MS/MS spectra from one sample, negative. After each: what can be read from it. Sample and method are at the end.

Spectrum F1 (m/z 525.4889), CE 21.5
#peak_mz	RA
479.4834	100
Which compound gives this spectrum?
Composition C33H65O4-; not identified further. (p = 0.99). RT = 26.4 min.
Assigned peaks: 479.4834 = C32H63O2- loss of CH2O2

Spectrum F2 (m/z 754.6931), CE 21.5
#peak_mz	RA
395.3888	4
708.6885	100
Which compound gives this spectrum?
Composition C46H92NO6-; not identified further. (p = 1.00). RT = 25.7 min.
Assigned peaks: 395.3888 = C26H51O2- | 708.6885 = C45H90NO4- loss of CH2O2

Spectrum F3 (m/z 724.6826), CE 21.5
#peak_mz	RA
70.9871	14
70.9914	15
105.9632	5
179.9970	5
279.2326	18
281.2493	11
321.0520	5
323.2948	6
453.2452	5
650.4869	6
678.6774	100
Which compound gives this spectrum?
Composition C45H90NO5-; not identified further. (p = 0.97). RT = 26.2 min.
Assigned peaks: 279.2326 = C18H31O2- | 281.2493 = C18H33O2- | 323.2948 = C21H39O2- | 678.6774 = C44H88NO3- loss of CH2O2

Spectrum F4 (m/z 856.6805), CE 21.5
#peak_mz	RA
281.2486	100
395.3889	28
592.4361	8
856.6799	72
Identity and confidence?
Lipid: PE 18:1_26:0 (C49H96NO8P, [M-H]-). RT = 25.9 min.
Assigned peaks: 281.2486 = C18H33O2- | 395.3889 = C26H51O2- | 592.4361 = C31H63NO7P- | 856.6799 = C49H95NO8P- precursor

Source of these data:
Source: Solanum lycopersicum
MS platform: Thermo Q Exactive Plus Orbitrap
Material: roots
Method: C30 reversed phase, negative mode
Extract: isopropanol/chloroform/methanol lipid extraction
Strain: Moneymaker
Treatment: hypoxia (48 h waterlogging)
Sample: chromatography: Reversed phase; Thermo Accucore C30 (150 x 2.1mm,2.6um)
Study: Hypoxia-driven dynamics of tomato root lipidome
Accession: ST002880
